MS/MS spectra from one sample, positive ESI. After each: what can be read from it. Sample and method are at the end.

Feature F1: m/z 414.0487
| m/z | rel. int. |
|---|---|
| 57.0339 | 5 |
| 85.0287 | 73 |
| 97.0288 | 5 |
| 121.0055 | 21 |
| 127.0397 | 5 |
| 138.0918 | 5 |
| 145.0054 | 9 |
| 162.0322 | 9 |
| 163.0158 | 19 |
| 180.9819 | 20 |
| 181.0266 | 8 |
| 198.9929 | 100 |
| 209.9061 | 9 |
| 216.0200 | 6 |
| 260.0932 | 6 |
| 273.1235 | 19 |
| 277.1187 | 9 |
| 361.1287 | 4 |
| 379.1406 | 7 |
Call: Peaks explained: 198.9929 C6H9Cl2O3+, 180.9819 C6H7Cl2O2+, 121.0055 C4H6ClO2+, 85.0287 C4H5O2+. Formula C12H19Cl3O8, ion [M+NH4]+. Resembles Sucralose (OCC1OC(OC2(CCl)OC(CCl)C(O)C2O)C(O)C(O)C1Cl) but not peak for peak; possibly an isomer. Class: Organic oxygen compounds / Organooxygen compounds. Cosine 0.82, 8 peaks. RT = 12.1 min

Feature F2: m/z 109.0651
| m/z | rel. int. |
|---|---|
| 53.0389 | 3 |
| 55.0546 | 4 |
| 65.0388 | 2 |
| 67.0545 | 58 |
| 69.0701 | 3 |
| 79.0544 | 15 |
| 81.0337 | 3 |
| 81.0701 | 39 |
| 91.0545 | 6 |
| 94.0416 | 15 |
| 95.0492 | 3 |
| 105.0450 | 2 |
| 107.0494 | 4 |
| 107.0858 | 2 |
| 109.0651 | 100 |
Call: Main product ions: 81.0701 C6H9+, 79.0544 C6H7+, 67.0545 C5H7+. Ion formula C7H9O+; adduct and structure open. RT = 12.2 min

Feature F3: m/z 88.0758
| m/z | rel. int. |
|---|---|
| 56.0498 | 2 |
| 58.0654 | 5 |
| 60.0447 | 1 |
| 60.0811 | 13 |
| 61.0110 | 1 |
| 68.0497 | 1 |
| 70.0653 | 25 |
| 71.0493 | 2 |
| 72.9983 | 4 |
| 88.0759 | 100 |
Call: Ion C4H10NO+, likely [M+H]+ of C4H9NO; structure open. RT = 12.3 min.
Chance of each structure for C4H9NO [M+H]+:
  2-methylazetidin-2-ol, CC1(O)CCN1, p=0.04
  3-aminobut-3-en-2-ol, C=C(N)C(C)O, p=0.04
  1-imino-2-methylpropan-2-ol, CC(C)(O)C=N, p=0.03
  other, p=0.89

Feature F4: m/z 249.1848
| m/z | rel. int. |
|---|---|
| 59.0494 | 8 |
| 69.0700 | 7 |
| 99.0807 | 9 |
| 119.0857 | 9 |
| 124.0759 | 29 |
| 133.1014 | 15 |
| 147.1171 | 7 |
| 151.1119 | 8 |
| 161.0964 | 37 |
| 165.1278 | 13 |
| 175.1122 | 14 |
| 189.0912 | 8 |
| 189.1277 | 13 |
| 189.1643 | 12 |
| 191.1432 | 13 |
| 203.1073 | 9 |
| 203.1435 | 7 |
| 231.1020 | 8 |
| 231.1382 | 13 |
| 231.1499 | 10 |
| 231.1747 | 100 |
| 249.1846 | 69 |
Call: Assigned ions: 231.1747 C16H23O+, 161.0964 C11H13O+, 133.1014 C10H13+. Ion C16H25O2+, likely [M+H]+ of C16H24O2; structure open. RT = 12.2 min

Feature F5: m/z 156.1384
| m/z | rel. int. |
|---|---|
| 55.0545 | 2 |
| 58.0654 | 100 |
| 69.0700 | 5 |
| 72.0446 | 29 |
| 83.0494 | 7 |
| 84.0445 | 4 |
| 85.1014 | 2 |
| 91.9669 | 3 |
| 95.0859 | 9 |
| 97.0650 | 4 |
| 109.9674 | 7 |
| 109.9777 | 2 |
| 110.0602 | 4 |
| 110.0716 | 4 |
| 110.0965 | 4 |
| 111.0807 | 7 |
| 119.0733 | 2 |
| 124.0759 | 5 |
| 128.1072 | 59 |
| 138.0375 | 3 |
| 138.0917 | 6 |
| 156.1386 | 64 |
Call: Fragments: 128.1072 C7H14NO+, 95.0859 C7H11+, 72.0446 C3H6NO+, 58.0654 C3H8N+. Ion formula C9H18NO+; adduct and structure open. RT = 12.2 min

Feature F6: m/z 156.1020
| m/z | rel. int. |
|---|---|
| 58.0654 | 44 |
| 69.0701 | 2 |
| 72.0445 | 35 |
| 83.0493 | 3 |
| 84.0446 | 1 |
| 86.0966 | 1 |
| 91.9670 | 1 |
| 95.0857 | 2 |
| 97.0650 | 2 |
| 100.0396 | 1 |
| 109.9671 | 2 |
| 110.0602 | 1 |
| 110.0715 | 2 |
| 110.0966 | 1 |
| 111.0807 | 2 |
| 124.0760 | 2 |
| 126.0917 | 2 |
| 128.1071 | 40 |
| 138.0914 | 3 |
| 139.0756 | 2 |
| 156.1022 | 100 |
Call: Fragment formulas: 128.1071 C7H14NO+, 72.0445 C3H6NO+, 58.0654 C3H8N+. Ion formula C8H14NO2+; adduct and structure open. RT = 12.1 min.
Chance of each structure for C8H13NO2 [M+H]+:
  Bemegride, CCC1(C)CC(=O)NC(=O)C1, p=0.13
  other, p=0.87

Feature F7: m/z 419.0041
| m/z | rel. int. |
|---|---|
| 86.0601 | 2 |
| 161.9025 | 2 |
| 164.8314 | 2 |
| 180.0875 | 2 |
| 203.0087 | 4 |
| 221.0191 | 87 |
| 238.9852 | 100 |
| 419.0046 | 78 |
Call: Sucralose, OCC1OC(OC2(CCl)OC(CCl)C(O)C2O)C(O)C(O)C1Cl or a close isomer (C12H19Cl3O8, [M+Na]+). Class: Organooxygen compounds. RT = 12.2 min.
Chance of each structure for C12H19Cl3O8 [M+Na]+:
  Sucralose, OCC1OC(OC2(CCl)OC(CCl)C(O)C2O)C(O)C(O)C1Cl, p=0.50
  other, p=0.50

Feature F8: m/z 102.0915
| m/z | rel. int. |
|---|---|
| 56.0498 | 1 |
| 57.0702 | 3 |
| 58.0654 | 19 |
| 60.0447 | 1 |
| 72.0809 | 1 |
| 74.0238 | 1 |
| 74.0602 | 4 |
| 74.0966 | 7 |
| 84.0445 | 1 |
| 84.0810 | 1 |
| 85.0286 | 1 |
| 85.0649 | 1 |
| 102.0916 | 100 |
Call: Peaks explained: 74.0966 C4H12N+, 74.0602 C3H8NO+, 58.0654 C3H8N+. Ion formula C5H12NO+; adduct and structure open. RT = 12.2 min

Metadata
Instrument: Q Exactive HF
This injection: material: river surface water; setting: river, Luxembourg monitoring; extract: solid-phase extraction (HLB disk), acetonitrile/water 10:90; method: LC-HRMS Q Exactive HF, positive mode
Project: Occurrence and Distribution of Pharmaceuticals and their Transformation Products in Luxembourgish Surface
Tags: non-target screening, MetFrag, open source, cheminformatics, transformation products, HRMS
